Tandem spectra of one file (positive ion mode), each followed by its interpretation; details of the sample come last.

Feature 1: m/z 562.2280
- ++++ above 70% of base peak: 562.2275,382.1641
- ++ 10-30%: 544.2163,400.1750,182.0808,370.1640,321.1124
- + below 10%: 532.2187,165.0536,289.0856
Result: Composition C28H36NO11+; not identified further. Elutes at 116 s.
Peak assignments: 165.0536 C9H9O3+; 182.0808 C9H12NO3+; 289.0856 C19H13O3+; 321.1124 C20H17O4+; 370.1640 C21H24NO5+; 382.1641 C22H24NO5+; 400.1750 C22H26NO6+; 532.2187 C27H34NO10+ (loss of CH2O); 544.2163 C28H34NO10+ (loss of H2O); 562.2275 C28H36NO11+ precursor

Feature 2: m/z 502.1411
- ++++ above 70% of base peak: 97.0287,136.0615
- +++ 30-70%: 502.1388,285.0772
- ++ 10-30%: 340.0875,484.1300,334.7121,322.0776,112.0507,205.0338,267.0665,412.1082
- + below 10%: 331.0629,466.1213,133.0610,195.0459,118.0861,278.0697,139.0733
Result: Best formula C20H20FN9O4S as [M+H]+; not identified further. Elutes at 114 s.
Peak assignments: 118.0861 C5H12NO2+; 133.0610 C4H9N2O3+; 136.0615 C5H6N5+; 322.0776 C13H13FN5O2S+; 340.0875 C13H15FN5O3S+; 466.1213 C20H17FN9O2S+ (loss of 2 H2O); 484.1300 C20H19FN9O3S+ (loss of H2O); 502.1388 C20H21FN9O4S+ precursor

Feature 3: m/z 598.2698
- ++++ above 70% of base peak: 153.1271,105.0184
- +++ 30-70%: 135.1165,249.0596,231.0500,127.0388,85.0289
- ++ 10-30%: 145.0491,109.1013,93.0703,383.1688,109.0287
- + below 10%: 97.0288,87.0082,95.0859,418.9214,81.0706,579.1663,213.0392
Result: Ion C25H44NO15+, likely [M+NH4]+ of C25H40O15; structure open. Elutes at 226 s.
Peak assignments: 81.0706 C6H9+; 85.0289 C4H5O2+; 87.0082 C3H3O3+; 93.0703 C7H9+; 95.0859 C7H11+; 97.0288 C5H5O2+; 105.0184 C3H5O4+; 109.0287 C6H5O2+; 109.1013 C8H13+; 127.0388 C6H7O3+; 135.1165 C10H15+; 145.0491 C6H9O4+; 153.1271 C10H17O+; 213.0392 C9H9O6+; 231.0500 C9H11O7+; 249.0596 C9H13O8+

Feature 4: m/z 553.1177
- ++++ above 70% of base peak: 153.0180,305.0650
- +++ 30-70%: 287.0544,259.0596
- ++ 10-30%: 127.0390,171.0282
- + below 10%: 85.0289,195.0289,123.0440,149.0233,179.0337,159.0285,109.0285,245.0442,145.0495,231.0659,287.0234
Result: Ion C24H25O15+, likely [M+H]+ of C24H24O15; structure open. Elutes at 243 s.
Peak assignments: 85.0289 C4H5O2+; 109.0285 C6H5O2+; 123.0440 C7H7O2+; 127.0390 C6H7O3+; 145.0495 C6H9O4+; 149.0233 C8H5O3+; 153.0180 C7H5O4+; 159.0285 C6H7O5+; 171.0282 C7H7O5+; 179.0337 C9H7O4+; 195.0289 C9H7O5+; 231.0659 C13H11O4+; 245.0442 C13H9O5+; 259.0596 C14H11O5+; 287.0234 C7H11O12+; 287.0544 C15H11O6+; 305.0650 C15H13O7+

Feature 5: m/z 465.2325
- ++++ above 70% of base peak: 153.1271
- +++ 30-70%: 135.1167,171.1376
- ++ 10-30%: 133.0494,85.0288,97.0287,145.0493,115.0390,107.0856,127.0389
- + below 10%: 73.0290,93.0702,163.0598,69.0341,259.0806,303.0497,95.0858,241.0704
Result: Ion C21H37O11+, likely [M+H]+ of C21H36O11; structure open. Elutes at 257 s.
Peak assignments: 69.0341 C4H5O+; 73.0290 C3H5O2+; 85.0288 C4H5O2+; 93.0702 C7H9+; 95.0858 C7H11+; 97.0287 C5H5O2+; 107.0856 C8H11+; 115.0390 C5H7O3+; 127.0389 C6H7O3+; 133.0494 C5H9O4+; 135.1167 C10H15+; 145.0493 C6H9O4+; 153.1271 C10H17O+; 163.0598 C6H11O5+; 171.1376 C10H19O2+; 241.0704 C11H13O6+; 259.0806 C11H15O7+

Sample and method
Source: Silphium terebinthinaceum
MS platform: Orbitrap Fusion
Sample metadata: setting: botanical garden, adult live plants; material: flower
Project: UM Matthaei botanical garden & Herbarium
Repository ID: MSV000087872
